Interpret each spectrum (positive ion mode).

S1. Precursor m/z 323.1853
115.039:46[C5H7O3+] 161.096:34 189.091:85[C12H13O2+] 191.106:38 193.086:132[C11H13O3+] 207.101:122[C12H15O3+] 210.185:86 217.086:120 221.117:46[C13H17O3+] 231.137:33 235.096:225[C13H15O4+] 245.153:999[C16H21O2+] 246.157:88 249.112:41[C14H17O4+] 263.164:159[C16H23O3+] 267.122:46[C14H19O5+] 273.148:407[C17H21O3+] 274.152:44
Call: Ion C18H27O5+, likely [M+H]+ of C18H26O5; structure open. Eluted at 17.1 min.

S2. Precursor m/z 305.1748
115.039:32 175.075:18 189.091:19 203.143:35 217.086:81[C13H13O3+] 217.158:16 227.143:16 231.108:38 231.138:674[C15H19O2+] 232.141:67 245.153:999[C16H21O2+] 246.157:106 263.127:15 263.164:40[C16H23O3+] 273.148:937[C17H21O3+] 274.152:103 277.179:69[C17H25O3+] 305.174:116[C18H25O4+ precursor]
Call: Ion formula C18H25O4+; adduct and structure open. Eluted at 17.2 min.

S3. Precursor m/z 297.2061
57.070:101[C4H9+] 115.039:139[C5H7O3+] 125.060:38 141.055:44[C7H9O3+] 151.112:42[C10H15O+] 153.091:43[C9H13O2+] 155.070:79[C8H11O3+] 163.112:40[C11H15O+] 167.107:34 167.143:37 181.122:111[C11H17O2+] 209.117:57[C12H17O3+] 213.112:93[C11H17O4+] 223.133:144[C13H19O3+] 237.185:999[C15H25O2+] 238.188:101 265.180:182[C16H25O3+] 297.208:37[C17H29O4+ precursor]
Call: Ion formula C17H29O4+; adduct and structure open. Eluted at 17.2 min.

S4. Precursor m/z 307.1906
87.044:100[C4H7O2+] 115.039:958[C5H7O3+] 163.112:88[C11H15O+] 173.096:160[C12H13O+] 177.091:133[C11H13O2+] 187.148:154[C14H19+] 191.107:735[C12H15O2+] 215.143:143[C15H19O+] 219.102:676[C13H15O3+] 229.159:213[C16H21O+] 233.118:94[C14H17O3+] 233.153:117[C15H21O2+] 247.169:999[C16H23O2+] 248.173:123 251.128:146[C14H19O4+] 257.153:87[C17H21O2+] 275.164:382[C17H23O3+] 307.189:129[C18H27O4+ precursor]
Call: Ion formula C18H27O4+; adduct and structure open. Eluted at 17.2 min.

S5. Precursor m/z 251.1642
57.070:93[C4H9+] 115.039:29 123.080:18 139.039:129[C7H7O3+] 149.096:26 173.096:18 177.091:75[C11H13O2+] 177.127:51[C12H17O+] 191.107:64[C12H15O2+] 191.143:23 195.101:999[C11H15O3+] 195.136:89 196.105:21 209.117:134[C12H17O3+] 219.101:65 219.138:19 233.153:19 251.164:818[C15H23O3+ precursor]
Call: Ion formula C15H23O3+; adduct and structure open. Eluted at 17.2 min.

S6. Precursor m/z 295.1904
83.085:109[C6H11+] 85.028:375[C4H5O2+] 101.023:265[C4H5O3+] 133.101:147[C10H13+] 139.112:213[C9H15O+] 161.096:135[C11H13O+] 165.054:150[C9H9O3+] 165.091:210[C10H13O2+] 175.112:354[C12H15O+] 179.107:402[C11H15O2+] 193.122:418[C12H17O2+] 203.107:194 207.101:999[C12H15O3+] 221.117:789[C13H17O3+] 235.169:187[C15H23O2+] 239.127:328[C13H19O4+] 263.164:661[C16H23O3+] 295.191:144[C17H27O4+ precursor]
Call: Ion formula C17H27O4+; adduct and structure open. Eluted at 17.2 min.

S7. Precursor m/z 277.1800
69.070:105[C5H9+] 85.028:178[C4H5O2+] 133.101:152[C10H13+] 147.117:148[C11H15+] 175.112:99[C12H15O+] 179.107:159[C11H15O2+] 189.127:103[C13H17O+] 193.122:131[C12H17O2+] 199.148:321[C15H19+] 207.101:119[C12H15O3+] 209.117:644[C12H17O3+] 217.122:128[C14H17O2+] 217.158:120[C15H21O+] 221.117:124[C13H17O3+] 235.169:103[C15H23O2+] 249.185:125[C16H25O2+] 259.169:155[C17H23O2+] 277.180:999[C17H25O3+ precursor]
Call: Ion formula C17H25O3+; adduct and structure open. Eluted at 17.3 min.

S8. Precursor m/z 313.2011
83.049:43[C5H7O+] 119.085:73[C9H11+] 123.044:250[C7H7O2+] 137.096:183[C9H13O+] 147.081:54[C10H11O+] 175.112:71 179.106:143[C11H15O2+] 190.135:58 203.143:48[C14H19O+] 207.101:896 211.112:72[C15H15O+] 215.107:48[C14H15O2+] 229.122:63[C15H17O2+] 235.169:142[C15H23O2+] 239.107:48 239.129:118 263.164:999[C16H23O3+] 295.191:212[C17H27O4+]
Call: Tentative composition C17H29O5+. Eluted at 17.3 min.

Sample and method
Species: Ostreopsis
Mass spectrometer: LTQ Orbitrap Elite
Preparation in this study: Culture supernatant extracted by solid phase extraction on PPL at pH 2 or pH 8, eluted with methanol; LC-MS/MS on LTQ Orbitrap Elite, HCD 25 fragmentation in some runs.
Material: culture supernatant
Extract: PPL solid phase extraction at pH 2
Project: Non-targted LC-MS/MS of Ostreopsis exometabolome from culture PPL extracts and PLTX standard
